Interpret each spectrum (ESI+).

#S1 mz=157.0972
[79.0544, 0.01]; [83.0492, 0.01]; [84.0446, 0.01]; [85.0286, 0.01]; [93.0699, 0.01]; [95.0131, 0.01]; [97.0286, 0.03] <C5H5O2+ (C2H8N2 lost)>; [97.0761, 0.37] <C5H9N2+ (C2H4O2 lost)>; [97.1012, 0.01]; [98.0600, 0.01]; [102.0550, 0.01]; [111.0442, 0.02] <C6H7O2+ (CH6N2 lost)>; [111.0805, 0.02]; [112.0758, 0.01]; [114.0550, 0.07] <C5H8NO2+ (C2H5N lost)>; [114.0914, 0.01]; [116.0707, 0.18] <C5H10NO2+ (C2H3N lost)>; [125.0233, 0.01]; [125.0709, 0.01]; [139.0389, 0.01]; [139.0753, 0.02]; [140.0706, 0.01]; [140.1073, 0.01]; [157.0973, 1.00] <C7H13N2O2+ (precursor)>
Result: Ion formula C7H13N2O2+; adduct and structure open. Observed at 0.9 min.

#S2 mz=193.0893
[75.0444, 0.03]; [81.0338, 0.02]; [84.0573, 0.02]; [85.0286, 0.02]; [87.0441, 0.03]; [89.0236, 0.02]; [91.0542, 0.01]; [97.0285, 0.02]; [99.0441, 0.07] <C5H7O2+ (C3H10OS lost)>; [101.0236, 0.02]; [101.0600, 0.01]; [103.0390, 0.15] <C4H7O3+ (C4H10S lost)>; [105.0702, 0.02]; [113.0598, 0.06] <C6H9O2+ (C2H8OS lost)>; [115.0391, 0.02]; [117.0547, 0.02]; [127.0391, 0.02]; [129.0183, 0.01]; [131.0704, 1.00] <C6H11O3+ (C2H6S lost)>; [133.0495, 0.01]; [146.0601, 0.07]; [147.0465, 0.02]; [147.0811, 0.02]; [151.0868, 0.02]; [165.0659, 0.02]; [175.0752, 0.02]; [175.0883, 0.03]; [176.0708, 0.02]
Result: Ion formula probably C8H17O3S+. Observed at 0.9 min.
Ranked candidates for C8H17O3S [M]+: COC(=O)C(O)CCC[S+](C)C (in silico) 0.12 | COC(=O)C(CC[S+](C)C)OC (in silico) 0.03 | none of these 0.85

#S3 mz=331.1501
[84.0809, 0.01] <C5H10N+>; [98.0598, 0.01]; [129.1024, 0.03] <C6H13N2O+>; [149.0710, 0.01] <C8H9N2O+>; [168.0654, 0.01] <C8H10NO3+>; [183.0771, 0.01]; [196.0838, 0.01]; [197.0924, 0.01] <C9H13N2O3+>; [209.0924, 0.03] <C10H13N2O3+>; [223.1086, 0.01] <C11H15N2O3+>; [225.0871, 0.02] <C10H13N2O4+>; [235.1086, 0.02] <C12H15N2O3+ (C2H8O4 lost)>; [238.0945, 0.01]; [240.0871, 0.01] <C11H14NO5+ (C3H9NO2 lost)>; [255.0971, 0.01]; [256.1056, 0.17] <C11H16N2O5+•>; [257.1133, 0.13] <C11H17N2O5+ (C3H6O2 lost)>; [268.0820, 0.01]; [280.1053, 0.01]; [284.0997, 0.03] <C12H16N2O6+•>; [285.1083, 0.07] <C12H17N2O6+ (C2H6O lost)>; [286.1156, 0.01]; [295.1277, 0.03]; [296.0789, 0.01]; [314.0876, 0.02]; [314.1266, 0.01]; [316.1269, 0.25] <C13H20N2O7+•>; [331.1504, 1.00] <C14H23N2O7+ (precursor)>
Result: C14H23N2O7+; most likely C14H22N2O7 as [M+H]+. No structure assigned. Likely class: Carboxylic acids and derivatives. Observed at 1.0 min.

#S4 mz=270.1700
[89.0597, 0.02]; [97.0285, 0.02]; [99.0441, 0.01]; [103.0390, 0.02] <C4H7O3+>; [111.0440, 0.01]; [126.0913, 0.02] <C7H12NO+>; [133.0861, 0.01]; [140.0706, 0.01]; [154.1227, 0.10] <C9H16NO+>; [163.0754, 0.01]; [164.0709, 0.01]; [164.1072, 0.01]; [172.1333, 0.46] <C9H18NO2+ (C5H6O2 lost)>; [180.1023, 0.01]; [196.1338, 0.01]; [206.0821, 0.01]; [206.1178, 0.01]; [208.0974, 0.01]; [210.1491, 0.02] <C12H20NO2+ (C2H4O2 lost)>; [224.0923, 0.01]; [224.1635, 0.02]; [225.1240, 0.03]; [234.1490, 0.03] <C14H20NO2+ (2 H2O lost)>; [252.0845, 0.03]; [252.1296, 0.03]; [252.1595, 0.25] <C14H22NO3+ (H2O lost)>; [253.1185, 0.08]; [270.1707, 1.00] <C14H24NO4+ (precursor)>
Result: C14H24NO4+; most likely C14H23NO4 as [M+H]+. No structure assigned. Observed at 1.8 min.

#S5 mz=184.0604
[80.0497, 0.06] <C5H6N+>; [81.0337, 0.06] <C5H5O+>; [95.0492, 0.08] <C6H7O+ (C2H3NO3 lost)>; [96.0445, 0.11] <C5H6NO+ (C3H4O3 lost)>; [106.0289, 0.07] <C6H4NO+ (C2H6O3 lost)>; [108.0444, 0.06] <C6H6NO+ (C2H4O3 lost)>; [109.0285, 0.19] <C6H5O2+ (C2H5NO2 lost)>; [110.0602, 0.09] <C6H8NO+ (C2H2O3 lost)>; [112.0759, 0.06] <C6H10NO+ (C2O3 lost)>; [124.0394, 0.54] <C6H6NO2+ (C2H4O2 lost)>; [124.0758, 0.18]; [125.0600, 0.06] <C7H9O2+ (CHNO2 lost)>; [126.0914, 0.08]; [138.0914, 0.10]; [139.0390, 1.00] <C7H7O3+ (CH3NO lost)>; [140.0707, 0.06] <C7H10NO2+ (CO2 lost)>; [142.0500, 0.62] <C6H8NO3+ (C2H2O lost)>; [142.0863, 0.09]; [152.0343, 0.17] <C7H6NO3+ (CH4O lost)>; [152.0708, 0.08]; [152.1071, 0.23]; [157.0496, 0.06] <C7H9O4+ (HCN lost)>; [166.0500, 0.29] <C8H8NO3+ (H2O lost)>; [166.0862, 0.13]; [167.0178, 0.05]; [167.0332, 0.07] <C8H7O4+ (NH3 lost)>; [170.0449, 0.89] <C7H8NO4+ (CH2 lost)>; [184.0603, 0.60] <C8H10NO4+ (precursor)>
Result: C8H10NO4+; most likely C8H9NO4 as [M+H]+. No structure assigned. Likely class: Pyridines and derivatives. Observed at 1.9 min.
Ranked candidates for C8H9NO4 [M+H]+: methyl 5-(dihydroxymethyl)pyridine-2-carboxylate, COC(=O)c1ccc(C(O)O)cn1 0.15 | none of these 0.85

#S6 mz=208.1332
[79.0545, 0.02] <C6H7+>; [85.0286, 0.01]; [91.0392, 0.01]; [97.0288, 0.01] <C5H5O2+>; [99.0441, 0.02] <C5H7O2+>; [101.0233, 0.01]; [103.0543, 0.11] <C8H7+>; [107.0493, 0.08] <C7H7O+>; [113.0598, 0.01] <C6H9O2+ (C6H9N lost)>; [127.0391, 0.02]; [131.0493, 0.26] <C9H7O+ (C3H11NO lost)>; [141.0549, 0.01]; [148.0757, 0.01] <C9H10NO+ (C3H8O lost)>; [149.0599, 0.07] <C9H9O2+ (C3H9N lost)>; [150.0550, 0.01] <C8H8NO2+ (C4H10 lost)>; [159.0656, 0.01]; [162.0548, 0.01]; [162.0911, 0.02] <C10H12NO+ (C2H6O lost)>; [162.1281, 0.01]; [164.0707, 0.02] <C9H10NO2+ (C3H8 lost)>; [166.0864, 0.01]; [173.0811, 0.01]; [176.0703, 0.01]; [176.1069, 0.02] <C11H14NO+ (CH4O lost)>; [180.1011, 0.02] <C10H14NO2+ (C2H4 lost)>; [190.0853, 0.05]; [190.1226, 0.05] <C12H16NO+ (H2O lost)>; [208.1335, 1.00] <C12H18NO2+ (precursor)>
Result: Ion formula C12H18NO2+; adduct and structure open. Observed at 2.0 min.

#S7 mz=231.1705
[84.0445, 0.04]; [86.0966, 1.00] <C5H12N+>; [95.0493, 0.02]; [109.0648, 0.02]; [111.0441, 0.02]; [111.0917, 0.07] <C6H11N2+>; [118.0862, 0.04] <C5H12NO2+>; [126.0548, 0.02]; [128.0705, 0.02]; [129.1022, 0.03]; [132.1020, 0.11] <C6H14NO2+ (C5H9NO lost)>; [144.0656, 0.14] <C6H10NO3+ (C5H13N lost)>; [145.0972, 0.03]; [153.0909, 0.02]; [155.0704, 0.03]; [171.1129, 0.15] <C8H15N2O2+ (C3H8O lost)>; [172.0755, 0.03]; [172.0973, 0.04]; [185.1649, 0.07] <C10H21N2O+ (CH2O2 lost)>; [186.0759, 0.02]; [186.1125, 0.03]; [196.1334, 0.02]; [199.1081, 0.03]; [202.1227, 0.02]; [213.0642, 0.02]; [213.1028, 0.03]; [214.1439, 0.04]; [231.1713, 0.12] <C11H23N2O3+ (precursor)>
Result: C11H23N2O3+; most likely C11H22N2O3 as [M+H]+. No structure assigned. Observed at 2.3 min.

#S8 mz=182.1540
[79.0544, 0.03] <C6H7+>; [81.0701, 0.64] <C6H9+>; [84.0809, 0.02]; [91.0543, 0.15] <C7H7+ (C4H13NO lost)>; [93.0700, 0.10] <C7H9+ (C4H11NO lost)>; [95.0491, 0.02]; [95.0858, 0.02]; [105.0700, 0.05] <C8H9+ (C3H11NO lost)>; [107.0856, 0.05] <C8H11+ (C3H9NO lost)>; [108.0809, 0.02]; [109.1012, 0.03] <C8H13+ (C3H7NO lost)>; [122.0602, 0.03]; [123.0809, 0.02]; [123.1169, 0.51] <C9H15+ (C2H5NO lost)>; [124.0396, 0.02]; [124.0757, 0.02]; [133.1013, 0.48] <C10H13+ (CH7NO lost)>; [136.0754, 0.04]; [140.0709, 0.03]; [140.1071, 0.02]; [150.0191, 0.01]; [150.0554, 0.02]; [151.1119, 0.25] <C10H15O+ (CH5N lost)>; [154.0866, 0.02]; [164.0705, 0.04]; [164.1071, 0.05]; [164.1435, 0.02]; [182.1540, 1.00] <C11H20NO+ (precursor)>
Result: Ion formula C11H20NO+; adduct and structure open. Observed at 2.3 min.

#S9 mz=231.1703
[83.0494, 0.18] <C5H7O+>; [86.0966, 0.81] <C5H12N+>; [93.0700, 0.13] <C7H9+>; [95.0490, 0.17] <C6H7O+>; [107.0491, 0.10] <C7H7O+>; [107.0856, 0.16] <C8H11+>; [109.0649, 0.10] <C7H9O+>; [111.0441, 0.15] <C6H7O2+>; [111.0803, 0.21] <C7H11O+>; [121.0647, 0.11] <C8H9O+>; [125.0597, 0.11] <C7H9O2+>; [132.1019, 1.00] <C6H14NO2+ (C5H9NO lost)>; [135.0806, 0.16] <C9H11O+ (C2H12N2O2 lost)>; [139.0753, 0.10] <C8H11O2+ (C3H12N2O lost)>; [153.0550, 0.19]; [153.0910, 0.33] <C9H13O2+ (C2H10N2O lost)>; [155.0701, 0.15]; [167.0702, 0.12]; [177.0907, 0.12]; [185.1646, 0.30] <C10H21N2O+ (CH2O2 lost)>; [186.1125, 0.11] <C9H16NO3+ (C2H7N lost)>; [189.1237, 0.15] <C8H17N2O3+ (C3H6 lost)>; [195.1012, 0.11]; [202.1227, 0.80]; [213.0665, 0.16]; [213.1023, 0.17]; [214.1046, 0.17]; [231.1712, 0.70] <C11H23N2O3+ (precursor)>
Result: C11H23N2O3+; most likely C11H22N2O3 as [M+H]+. No structure assigned. Likely class: Carboxylic acids and derivatives. Observed at 2.6 min.

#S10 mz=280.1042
[107.0604, 0.03]; [111.0440, 0.03]; [113.0233, 0.12] <C5H5O3+>; [136.0618, 0.34] <C5H6N5+>; [145.0498, 0.03]; [149.0709, 0.03]; [160.0618, 0.03]; [174.0907, 0.02]; [181.0975, 0.12] <C9H13N2O2+ (C2HN3O2 lost)>; [188.0568, 1.00] <C8H6N5O+ (C3H8O3 lost)>; [202.0858, 0.04]; [206.0670, 0.14] <C8H8N5O2+ (C3H6O2 lost)>; [216.0491, 0.02]; [216.1018, 0.02]; [218.1172, 0.02]; [220.0829, 0.37] <C9H10N5O2+ (C2H4O2 lost)>; [220.1327, 0.02]; [230.0806, 0.03]; [234.1118, 0.05]; [234.1496, 0.02]; [248.0738, 0.14]; [248.1315, 0.02]; [262.0741, 0.03]; [262.1068, 0.10]; [262.1436, 0.06]; [262.1801, 0.02]; [263.1378, 0.03]; [280.1034, 0.82] <C11H14N5O4+ (precursor)>
Result: C11H14N5O4+; most likely C11H13N5O4 as [M+H]+. No structure assigned. Likely class: Carboxylic acids and derivatives. Observed at 3.1 min.
Ranked candidates for C11H13N5O4 [M+H]+: COC(=O)CC(Nc1ncnc2nc[nH]c12)C(=O)OC (in silico) 0.17 | none of these 0.83

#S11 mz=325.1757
[124.0758, 0.06] <C7H10NO+>; [140.0706, 0.13] <C7H10NO2+>; [179.1183, 0.03] <C10H15N2O+>; [183.0766, 0.09] <C8H11N2O3+>; [201.0907, 0.02] <C13H13O2+>; [220.0969, 0.03] <C12H14NO3+>; [234.1125, 0.02] <C13H16NO3+ (C3H9NO2 lost)>; [247.1073, 0.02] <C13H15N2O3+ (C3H10O2 lost)>; [248.0914, 0.02] <C13H14NO4+ (C3H11NO lost)>; [251.1391, 0.23] <C13H19N2O3+ (C3H6O2 lost)>; [261.1191, 0.02]; [262.1075, 0.04] <C14H16NO4+ (C2H9NO lost)>; [263.1759, 0.03] <C15H23N2O2+ (CH2O3 lost)>; [265.1183, 0.03] <C13H17N2O4+ (C3H8O lost)>; [266.1626, 0.19] <C14H22N2O3+•>; [275.1032, 0.03]; [279.1330, 0.04]; [280.1179, 0.04] <C14H18NO5+ (C2H7N lost)>; [289.1134, 0.03]; [290.1032, 0.03]; [293.1130, 0.08]; [293.1494, 0.02] <C15H21N2O4+ (CH4O lost)>; [307.1281, 0.10]; [307.1661, 0.04] <C16H23N2O4+ (H2O lost)>; [308.1133, 0.07]; [308.1495, 0.03] <C16H22NO5+ (NH3 lost)>; [310.1524, 0.16] <C15H22N2O5+•>; [325.1762, 1.00] <C16H25N2O5+ (precursor)>
Result: Ion formula probably C16H25N2O5+. Observed at 3.3 min.

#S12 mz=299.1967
[79.0545, 0.03] <C6H7+>; [81.0701, 0.08] <C6H9+>; [93.0700, 0.09] <C7H9+>; [95.0856, 0.06] <C7H11+>; [98.0601, 0.21] <C5H8NO+>; [105.0699, 0.02] <C8H9+>; [107.0856, 0.04] <C8H11+>; [109.1012, 0.04] <C8H13+>; [116.0707, 0.12] <C5H10NO2+>; [121.0648, 0.11] <C8H9O+>; [121.1012, 0.13] <C9H13+>; [123.1168, 0.03] <C9H15+>; [125.0598, 0.01]; [126.0550, 0.04] <C6H8NO2+>; [131.0856, 0.06] <C10H11+>; [137.0962, 0.05] <C9H13O+>; [139.1118, 0.02] <C9H15O+>; [148.1121, 0.06] <C10H14N+>; [149.0962, 0.39] <C10H13O+>; [159.0679, 0.02]; [166.1228, 0.08] <C10H16NO+>; [167.1067, 0.12] <C10H15O2+>; [184.1332, 0.03] <C10H18NO2+>; [239.9843, 0.03]; [264.1595, 0.15] <C15H22NO3+ (H2O + NH3 lost)>; [281.1860, 0.10] <C15H25N2O3+ (H2O lost)>; [282.1344, 0.01]; [299.1968, 1.00] <C15H27N2O4+ (precursor)>
Result: Ion formula probably C15H27N2O4+. This ion alone may not settle the call. Observed at 3.7 min.

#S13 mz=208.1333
[91.0543, 0.09] <C7H7+>; [117.0700, 1.00] <C9H9+ (C3H9NO2 lost)>; [129.0699, 0.01]; [131.0857, 0.06] <C10H11+ (C2H7NO2 lost)>; [159.0807, 0.45] <C11H11O+ (CH7NO lost)>; [162.0911, 0.02]; [166.0865, 0.02]; [176.1068, 0.03]; [177.0912, 0.01]; [190.0861, 0.03]; [190.1220, 0.01]; [191.1068, 0.23] <C12H15O2+ (NH3 lost)>; [208.1327, 0.20] <C12H18NO2+ (precursor)>
Result: Ion formula C12H18NO2+; adduct and structure open. Observed at 3.8 min.

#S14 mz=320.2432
[79.0545, 0.07] <C6H7+>; [81.0701, 0.12] <C6H9+>; [91.0543, 0.05] <C7H7+>; [93.0700, 0.12] <C7H9+>; [95.0856, 0.12] <C7H11+>; [97.0649, 0.04]; [105.0700, 0.04]; [107.0856, 0.10] <C8H11+>; [109.1013, 0.05] <C8H13+>; [119.0856, 0.07] <C9H11+>; [121.1013, 0.10] <C9H13+>; [131.0855, 0.04]; [133.1013, 0.09] <C10H13+>; [135.0806, 0.06] <C9H11O+>; [135.1168, 0.04] <C10H15+>; [149.0963, 0.04]; [175.1483, 0.09] <C13H19+>; [187.1483, 0.04]; [189.1638, 0.03]; [199.1483, 0.04]; [228.1957, 0.04] <C13H26NO2+ (C3H8O3 lost)>; [239.0915, 0.04]; [266.2117, 0.06] <C16H28NO2+ (3 H2O lost)>; [267.1227, 0.04]; [284.2224, 0.20] <C16H30NO3+ (2 H2O lost)>; [285.0968, 0.05]; [302.2329, 1.00] <C16H32NO4+ (H2O lost)>; [320.2432, 0.69] <C16H34NO5+ (precursor)>
Result: C16H34NO5+; most likely C16H33NO5 as [M+H]+. No structure assigned. Observed at 3.8 min.

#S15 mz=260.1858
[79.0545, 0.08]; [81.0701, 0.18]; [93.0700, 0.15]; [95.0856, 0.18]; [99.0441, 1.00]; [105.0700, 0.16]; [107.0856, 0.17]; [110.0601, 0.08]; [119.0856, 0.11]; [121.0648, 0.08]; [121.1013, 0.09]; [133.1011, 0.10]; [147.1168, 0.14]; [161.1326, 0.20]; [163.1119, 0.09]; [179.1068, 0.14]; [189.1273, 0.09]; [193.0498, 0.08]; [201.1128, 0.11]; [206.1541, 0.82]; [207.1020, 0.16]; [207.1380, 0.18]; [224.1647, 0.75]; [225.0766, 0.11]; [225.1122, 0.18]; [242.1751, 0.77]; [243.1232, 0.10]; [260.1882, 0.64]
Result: Unassigned. Observed at 3.9 min.

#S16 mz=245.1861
[79.0543, 0.02]; [86.0966, 0.44] <C5H12N+>; [93.0701, 0.04] <C7H9+>; [95.0493, 0.03]; [95.0857, 0.04]; [97.0649, 0.03]; [99.0442, 0.03]; [107.0858, 0.03]; [109.0648, 0.03]; [121.0648, 0.06] <C8H9O+>; [121.1012, 0.03]; [123.0806, 0.03]; [125.0596, 0.03]; [125.0964, 0.03]; [135.0806, 0.03]; [139.0753, 0.03]; [146.1177, 1.00] <C7H16NO2+ (C5H9NO lost)>; [149.0600, 0.06]; [149.0962, 0.03]; [153.0551, 0.03]; [167.0706, 0.06]; [181.0862, 0.03]; [185.1651, 0.05] <C10H21N2O+ (C2H4O2 lost)>; [195.0653, 0.06]; [209.0817, 0.03]; [213.0939, 0.04]; [228.0981, 0.03]; [245.1869, 0.10] <C12H25N2O3+ (precursor)>
Result: C12H25N2O3+; most likely C12H24N2O3 as [M+H]+. No structure assigned. Likely class: Carboxylic acids and derivatives. Observed at 4.0 min.
Ranked candidates for C12H24N2O3 [M+H]+: COC(=O)C(CC(C)C)NC(=O)C(N)C(C)C 0.12 | none of these 0.88

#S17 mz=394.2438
[81.0338, 0.11] <C5H5O+>; [82.0653, 0.09] <C5H8N+>; [97.0284, 0.12] <C5H5O2+>; [98.0602, 0.18] <C5H8NO+>; [116.0709, 0.12] <C5H10NO2+>; [116.1071, 0.15] <C6H14NO+>; [120.0809, 0.19] <C8H10N+>; [133.0651, 0.08] <C9H9O+>; [144.0657, 0.09] <C6H10NO3+>; [147.0803, 0.11] <C10H11O+>; [176.0922, 0.17] <C7H14NO4+>; [206.1178, 0.27] <C12H16NO2+>; [212.1646, 0.09] <C12H22NO2+>; [224.1286, 0.24]; [242.1386, 0.10]; [313.1434, 0.08]; [331.1528, 0.09]; [340.2132, 0.16]; [341.1390, 0.10]; [344.2076, 0.09] <C17H30NO6+ (CH6O2 lost)>; [358.2229, 1.00] <C18H32NO6+ (2 H2O lost)>; [359.1138, 0.12]; [359.1502, 0.19]; [376.1335, 0.14]; [376.1781, 0.10]; [376.2330, 0.37] <C18H34NO7+ (H2O lost)>; [377.1256, 0.15]; [377.1640, 0.25]
Result: C18H36NO8+; most likely C18H35NO8 as [M+H]+. No structure assigned. Observed at 4.3 min.

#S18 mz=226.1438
[79.0544, 0.06] <C6H7+>; [81.0701, 0.03]; [90.0914, 0.16] <C4H12NO+>; [91.0543, 0.05] <C7H7+>; [93.0699, 0.16] <C7H9+>; [95.0855, 0.02]; [102.0916, 0.02]; [105.0701, 0.02]; [107.0856, 0.05] <C8H11+>; [121.0648, 0.03]; [121.1012, 0.31] <C9H13+>; [124.0758, 0.05] <C7H10NO+>; [124.1120, 0.02]; [131.0856, 0.15] <C10H11+ (C2H9NO3 lost)>; [138.0915, 0.02]; [148.1120, 0.08] <C10H14N+ (C2H6O3 lost)>; [149.0962, 0.20] <C10H13O+ (C2H7NO2 lost)>; [152.0694, 0.02]; [156.1384, 0.04] <C9H18NO+ (C3H2O2 lost)>; [158.1539, 0.13]; [166.0853, 0.06]; [166.1227, 1.00] <C10H16NO+ (C2H4O2 lost)>; [180.1379, 0.03]; [194.0806, 0.04]; [194.1170, 0.02]; [208.0971, 0.04]; [208.1333, 0.65] <C12H18NO2+ (H2O lost)>; [226.1433, 0.61] <C12H20NO3+ (precursor)>
Result: Ion formula C12H20NO3+; adduct and structure open. Observed at 4.5 min.

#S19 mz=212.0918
[79.0543, 0.02]; [81.0701, 0.06] <C6H9+>; [85.0650, 0.03]; [88.0395, 0.03]; [96.0809, 0.03]; [99.0806, 0.02]; [107.0854, 0.02]; [109.0649, 0.04] <C7H9O+>; [121.1012, 0.03]; [124.0758, 0.41] <C7H10NO+ (C3H4O3 lost)>; [135.0806, 0.04]; [138.0913, 0.04] <C8H12NO+ (C2H2O3 lost)>; [141.0911, 0.03]; [149.0962, 0.08]; [152.0701, 0.12] <C8H10NO2+ (C2H4O2 lost)>; [152.1069, 0.09]; [156.1020, 0.24] <C8H14NO2+ (C2O2 lost)>; [166.1226, 0.04]; [167.0704, 0.02]; [177.0911, 0.07]; [180.0291, 0.04]; [180.0635, 0.02]; [180.1017, 0.06]; [184.0970, 1.00] <C9H14NO3+ (CO lost)>; [194.0270, 0.02]; [194.1169, 0.08]; [195.1018, 0.17]; [212.0918, 0.55] <C10H14NO4+ (precursor)>
Result: Ion formula C10H14NO4+; adduct and structure open. Observed at 4.7 min.

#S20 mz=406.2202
[89.0598, 1.00] <C4H9O2+>; [107.0259, 0.82] <C4H8ClO+>; [109.0648, 0.06] <C7H9O+>; [133.0860, 0.67] <C6H13O3+>; [151.0521, 0.68] <C6H12ClO2+>; [155.0704, 0.06] <C8H11O3+>; [167.0710, 0.05] <C9H11O3+>; [177.1122, 0.17] <C8H17O4+>; [181.0860, 0.05] <C10H13O3+>; [189.0909, 0.05] <C12H13O2+>; [195.0786, 0.40] <C8H16ClO3+>; [205.0861, 0.05]; [219.1013, 0.06]; [233.0815, 0.06]; [247.0966, 0.06]; [251.0904, 0.06]; [265.1074, 0.05]; [275.0917, 0.05]; [293.1020, 0.09]; [307.1180, 0.06]; [311.1128, 0.09]; [321.0973, 0.06]; [325.1305, 0.09]; [339.1073, 0.07]; [353.1220, 0.08]; [371.1384, 0.07]; [389.1985, 0.37]; [406.2194, 0.29] <C16H37ClNO8+ (precursor)>
Result: C16H37ClNO8+; most likely C16H33ClO8 as [M+NH4]+. No structure assigned. Likely class: Organooxygen compounds. Observed at 4.9 min.
Ranked candidates for C16H33ClO8 [M+NH4]+: OCCOCCOCCOCCOCCOCCOCCOCCCl 0.47 | none of these 0.53

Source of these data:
Source given for the study: Ocean Environmental Samples
Mass spectrometer: Q Exactive
Method: Q Exactive LC-MS
Project: 220420 PlumesBlooms EnvMetabOrbi
Accession: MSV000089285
